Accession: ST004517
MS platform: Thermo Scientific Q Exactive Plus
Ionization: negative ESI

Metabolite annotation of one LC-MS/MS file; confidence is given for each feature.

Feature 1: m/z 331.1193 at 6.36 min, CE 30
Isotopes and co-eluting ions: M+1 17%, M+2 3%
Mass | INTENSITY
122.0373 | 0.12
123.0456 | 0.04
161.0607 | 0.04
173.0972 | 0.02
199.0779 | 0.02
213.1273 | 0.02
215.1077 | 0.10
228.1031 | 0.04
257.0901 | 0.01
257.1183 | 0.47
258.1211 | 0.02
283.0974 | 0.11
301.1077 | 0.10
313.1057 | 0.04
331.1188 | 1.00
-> Ion C18H19O6-, likely [M-H]- of C18H20O6; structure open.
Peaks:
- 331.1188 C18H19O6- precursor
- 301.1077 C17H17O5- (loss of CH2O)
- 283.0974 C17H15O4- (loss of CH4O2)
- 257.1183 C16H17O3- (loss of C2H2O3)
- 215.1077 C14H15O2- (loss of C4H4O4)
- 173.0972 C12H13O- (loss of C6H6O5)
- 161.0607 C10H9O2- (loss of C8H10O4)
- 123.0456 C7H7O2-
- 122.0373 C7H6O2-•

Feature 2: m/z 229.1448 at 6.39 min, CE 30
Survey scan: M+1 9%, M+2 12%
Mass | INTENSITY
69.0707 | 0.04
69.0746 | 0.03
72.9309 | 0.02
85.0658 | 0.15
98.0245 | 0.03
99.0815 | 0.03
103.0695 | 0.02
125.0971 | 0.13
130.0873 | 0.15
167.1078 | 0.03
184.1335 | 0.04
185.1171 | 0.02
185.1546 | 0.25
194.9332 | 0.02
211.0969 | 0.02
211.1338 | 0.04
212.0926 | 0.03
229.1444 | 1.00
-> Ion formula C12H21O4-; adduct and structure open.
Peaks:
- 229.1444 C12H21O4- precursor
- 211.1338 C12H19O3- (loss of H2O)
- 185.1546 C11H21O2- (loss of CO2)
- 167.1078 C10H15O2- (loss of C2H6O2)
- 125.0971 C8H13O- (loss of C4H8O3)
- 99.0815 C6H11O- (loss of C6H10O3)
- 85.0658 C5H9O- (loss of C7H12O3)
- 69.0707 C5H9- (loss of C7H12O4)

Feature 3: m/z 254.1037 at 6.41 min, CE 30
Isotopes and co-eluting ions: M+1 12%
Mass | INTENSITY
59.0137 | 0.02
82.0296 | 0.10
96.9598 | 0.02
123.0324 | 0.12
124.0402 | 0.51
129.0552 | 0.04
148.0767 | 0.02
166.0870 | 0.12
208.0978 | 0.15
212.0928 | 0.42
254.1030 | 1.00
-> Ion formula C12H16NO5-; adduct and structure open.
Peaks:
- 254.1030 C12H16NO5- precursor
- 212.0928 C10H14NO4- (loss of C2H2O)
- 208.0978 C11H14NO3- (loss of CH2O2)
- 166.0870 C9H12NO2- (loss of C3H4O3)
- 129.0552 C6H9O3- (loss of C6H7NO2)
- 124.0402 C6H6NO2- (loss of C6H10O3)
- 123.0324 C6H5NO2-•
- 82.0296 C4H4NO- (loss of C8H12O4)

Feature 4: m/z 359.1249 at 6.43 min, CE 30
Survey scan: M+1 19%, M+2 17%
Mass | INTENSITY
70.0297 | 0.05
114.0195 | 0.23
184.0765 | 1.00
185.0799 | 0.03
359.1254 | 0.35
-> Ion formula probably C18H19N2O6-.
Peaks:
- 359.1254 C18H19N2O6- precursor
- 184.0765 C12H10NO- (loss of C6H9NO5)
- 114.0195 C4H4NO3-
- 70.0297 C3H4NO-

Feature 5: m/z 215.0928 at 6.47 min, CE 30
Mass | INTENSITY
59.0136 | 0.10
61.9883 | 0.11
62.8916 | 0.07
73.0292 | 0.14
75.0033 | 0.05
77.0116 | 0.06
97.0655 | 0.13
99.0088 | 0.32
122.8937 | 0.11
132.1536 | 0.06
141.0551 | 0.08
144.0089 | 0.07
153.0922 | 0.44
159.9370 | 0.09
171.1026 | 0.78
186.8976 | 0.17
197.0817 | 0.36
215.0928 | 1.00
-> Ion formula C10H15O5-; adduct and structure open.
Peaks:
- 215.0928 C10H15O5- precursor
- 197.0817 C10H13O4- (loss of H2O)
- 171.1026 C9H15O3- (loss of CO2)
- 153.0922 C9H13O2- (loss of CH2O3)
- 141.0551 C7H9O3- (loss of C3H6O2)
- 99.0088 C4H3O3- (loss of C6H12O2)
- 97.0655 C6H9O- (loss of C4H6O4)
- 73.0292 C3H5O2- (loss of C7H10O3)
- 59.0136 C2H3O2- (loss of C8H12O3)

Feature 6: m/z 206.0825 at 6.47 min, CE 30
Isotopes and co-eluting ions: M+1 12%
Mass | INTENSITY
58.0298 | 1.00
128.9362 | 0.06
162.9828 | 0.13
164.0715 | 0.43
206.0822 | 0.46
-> Ion C11H12NO3-, likely [M-H]- of C11H13NO3; structure open.
Structure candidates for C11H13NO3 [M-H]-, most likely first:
- 19% 3-acetamido-3-phenylpropanoic acid, CC(=O)NC(CC(=O)O)c1ccccc1
- 7% N-acetylphenylalanine, CC(=O)NC(Cc1ccccc1)C(=O)O
- 74% other
Peaks:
- 206.0822 C11H12NO3- precursor
- 164.0715 C9H10NO2- (loss of C2H2O)
- 58.0298 C2H4NO- (loss of C9H8O2)

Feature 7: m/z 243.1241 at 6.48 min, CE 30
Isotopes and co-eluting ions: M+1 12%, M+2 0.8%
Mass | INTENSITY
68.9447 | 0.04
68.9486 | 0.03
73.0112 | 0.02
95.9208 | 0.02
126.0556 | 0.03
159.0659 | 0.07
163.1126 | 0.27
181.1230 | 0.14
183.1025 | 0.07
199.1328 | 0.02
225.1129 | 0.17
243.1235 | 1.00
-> Ion formula C12H19O5-; adduct and structure open.
Peaks:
- 243.1235 C12H19O5- precursor
- 225.1129 C12H17O4- (loss of H2O)
- 183.1025 C10H15O3- (loss of C2H4O2)
- 181.1230 C11H17O2- (loss of CH2O3)
- 163.1126 C11H15O- (loss of CH4O4)
- 159.0659 C7H11O4- (loss of C5H8O)

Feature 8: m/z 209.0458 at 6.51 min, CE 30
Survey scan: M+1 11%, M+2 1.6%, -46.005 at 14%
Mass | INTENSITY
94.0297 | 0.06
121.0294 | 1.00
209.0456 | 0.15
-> Ion formula C10H9O5-; adduct and structure open.
Peaks:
- 209.0456 C10H9O5- precursor
- 121.0294 C7H5O2- (loss of C3H4O3)

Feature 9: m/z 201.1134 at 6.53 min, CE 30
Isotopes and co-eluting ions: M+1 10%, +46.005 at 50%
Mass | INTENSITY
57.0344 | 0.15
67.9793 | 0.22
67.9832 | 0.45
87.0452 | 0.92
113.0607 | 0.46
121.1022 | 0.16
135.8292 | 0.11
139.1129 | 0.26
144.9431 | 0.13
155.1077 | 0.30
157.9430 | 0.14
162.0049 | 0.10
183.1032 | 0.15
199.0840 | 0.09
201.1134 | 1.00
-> Ion formula C10H17O4-; adduct and structure open.
Peaks:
- 201.1134 C10H17O4- precursor
- 183.1032 C10H15O3- (loss of H2O)
- 155.1077 C9H15O2- (loss of CH2O2)
- 139.1129 C9H15O- (loss of CH2O3)
- 121.1022 C9H13- (loss of CH4O4)
- 113.0607 C6H9O2- (loss of C4H8O2)
- 87.0452 C4H7O2- (loss of C6H10O2)
- 57.0344 C3H5O- (loss of C7H12O3)

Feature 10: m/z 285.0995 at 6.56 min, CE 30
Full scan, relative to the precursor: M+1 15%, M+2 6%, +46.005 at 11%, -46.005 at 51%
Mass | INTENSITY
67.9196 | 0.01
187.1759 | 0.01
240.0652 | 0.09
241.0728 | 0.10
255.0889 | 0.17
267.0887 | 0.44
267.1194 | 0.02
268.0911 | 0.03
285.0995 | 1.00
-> Ion formula C14H13N4O3-; adduct and structure open.
Peaks:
- 285.0995 C14H13N4O3- precursor
- 267.0887 C14H11N4O2- (loss of H2O)
- 255.0889 C13H11N4O2- (loss of CH2O)
- 241.0728 C12H9N4O2- (loss of C2H4O)
- 240.0652 C12H8N4O2-•

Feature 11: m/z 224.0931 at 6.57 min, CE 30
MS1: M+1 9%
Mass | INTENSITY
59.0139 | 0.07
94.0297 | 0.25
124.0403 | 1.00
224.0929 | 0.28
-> Ion formula probably C11H14NO4-.
Structure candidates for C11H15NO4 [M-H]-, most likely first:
- 13% 1-O-tert-butyl 2-O-methyl pyrrole-1,2-dicarboxylate, COC(=O)c1cccn1C(=O)OC(C)(C)C
- 87% other
Peaks:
- 224.0929 C11H14NO4- precursor
- 124.0403 C6H6NO2- (loss of C5H8O2)
- 94.0297 C5H4NO- (loss of C6H10O3)
- 59.0139 C2H3O2- (loss of C9H11NO2)

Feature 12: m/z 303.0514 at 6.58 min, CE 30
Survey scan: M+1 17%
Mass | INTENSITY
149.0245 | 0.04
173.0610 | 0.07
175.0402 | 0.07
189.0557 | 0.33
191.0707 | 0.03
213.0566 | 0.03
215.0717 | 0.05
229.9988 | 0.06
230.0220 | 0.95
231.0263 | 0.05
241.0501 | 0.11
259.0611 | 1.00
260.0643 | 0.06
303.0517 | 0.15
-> Ion C15H11O7-, likely [M-H]- of C15H12O7; structure open.
Structure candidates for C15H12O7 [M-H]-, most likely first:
- 20% O=C(O)CCC12CC(=O)C(=O)C=C1c1c(O)cc(O)cc1O2
- 80% other
Peaks:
- 303.0517 C15H11O7- precursor
- 259.0611 C14H11O5- (loss of CO2)
- 241.0501 C14H9O4- (loss of CH2O3)
- 215.0717 C13H11O3- (loss of C2O4)
- 189.0557 C11H9O3- (loss of C4H2O4)
- 175.0402 C10H7O3- (loss of C5H4O4)
- 173.0610 C11H9O2- (loss of C4H2O5)

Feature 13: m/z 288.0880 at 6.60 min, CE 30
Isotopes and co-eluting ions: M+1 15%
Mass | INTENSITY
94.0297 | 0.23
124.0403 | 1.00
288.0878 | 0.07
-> Ion formula probably C15H14NO5-.
Peaks:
- 288.0878 C15H14NO5- precursor
- 124.0403 C6H6NO2- (loss of C9H8O3)
- 94.0297 C5H4NO- (loss of C10H10O4)

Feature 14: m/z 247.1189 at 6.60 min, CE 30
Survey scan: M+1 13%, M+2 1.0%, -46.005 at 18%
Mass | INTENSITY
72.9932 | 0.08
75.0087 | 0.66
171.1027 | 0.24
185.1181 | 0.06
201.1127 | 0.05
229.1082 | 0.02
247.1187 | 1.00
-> Ion formula C11H19O6-; adduct and structure open. Likely class: Hydroxy acids and derivatives.
Peaks:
- 247.1187 C11H19O6- precursor
- 201.1127 C10H17O4- (loss of CH2O2)
- 185.1181 C10H17O3- (loss of CH2O3)
- 171.1027 C9H15O3- (loss of C2H4O3)
- 75.0087 C2H3O3- (loss of C9H16O3)
- 72.9932 C2HO3- (loss of C9H18O3)

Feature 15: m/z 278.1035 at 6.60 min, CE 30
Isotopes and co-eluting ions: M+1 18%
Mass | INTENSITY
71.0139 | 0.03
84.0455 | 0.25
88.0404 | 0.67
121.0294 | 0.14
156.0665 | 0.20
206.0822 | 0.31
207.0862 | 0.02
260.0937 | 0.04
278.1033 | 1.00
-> Ion formula C14H16NO5-; adduct and structure open.
Peaks:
- 278.1033 C14H16NO5- precursor
- 260.0937 C14H14NO4- (loss of H2O)
- 206.0822 C11H12NO3- (loss of C3H4O2)
- 156.0665 C7H10NO3- (loss of C7H6O2)
- 121.0294 C7H5O2- (loss of C7H11NO3)
- 88.0404 C3H6NO2- (loss of C11H10O3)
- 84.0455 C4H6NO- (loss of C10H10O4)
- 71.0139 C3H3O2-

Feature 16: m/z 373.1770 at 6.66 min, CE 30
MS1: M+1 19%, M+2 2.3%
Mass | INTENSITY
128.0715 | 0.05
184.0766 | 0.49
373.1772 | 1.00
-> Ion formula probably C20H25N2O5-.
Peaks:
- 373.1772 C20H25N2O5- precursor
- 184.0766 C12H10NO- (loss of C8H15NO4)
- 128.0715 C6H10NO2-

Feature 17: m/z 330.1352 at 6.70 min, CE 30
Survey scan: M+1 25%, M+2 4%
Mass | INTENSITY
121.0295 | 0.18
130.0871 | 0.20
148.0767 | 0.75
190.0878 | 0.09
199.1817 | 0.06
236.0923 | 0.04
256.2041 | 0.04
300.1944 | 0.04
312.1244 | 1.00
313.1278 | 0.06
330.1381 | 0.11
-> Ion C18H20NO5-, likely [M-H]- of C18H21NO5; structure open.
Peaks:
- 330.1381 C18H20NO5- precursor
- 312.1244 C18H18NO4- (loss of H2O)
- 190.0878 C11H12NO2- (loss of C7H8O3)
- 148.0767 C9H10NO- (loss of C9H10O4)
- 130.0871 C6H12NO2-
- 121.0295 C7H5O2-

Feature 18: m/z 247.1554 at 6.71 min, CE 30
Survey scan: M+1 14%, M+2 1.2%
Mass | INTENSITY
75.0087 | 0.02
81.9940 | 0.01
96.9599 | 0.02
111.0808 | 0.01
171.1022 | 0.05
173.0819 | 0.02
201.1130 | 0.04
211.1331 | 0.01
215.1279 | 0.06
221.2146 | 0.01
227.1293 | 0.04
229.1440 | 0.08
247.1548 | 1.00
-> Ion C12H23O5-, likely [M-H]- of C12H24O5; structure open.
Structure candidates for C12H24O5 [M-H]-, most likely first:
- 12% O=C(O)CCCCCCCC(O)C(O)CCO (in silico)
- 6% CC(O)C(O)C(O)CCCCCCCC(=O)O (in silico)
- 82% other
Peaks:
- 247.1548 C12H23O5- precursor
- 229.1440 C12H21O4- (loss of H2O)
- 215.1279 C11H19O4- (loss of CH4O)
- 211.1331 C12H19O3- (loss of 2 H2O)
- 201.1130 C10H17O4- (loss of C2H6O)
- 173.0819 C8H13O4- (loss of C4H10O)
- 171.1022 C9H15O3- (loss of C3H8O2)
- 111.0808 C7H11O- (loss of C5H12O4)
- 75.0087 C2H3O3- (loss of C10H20O2)
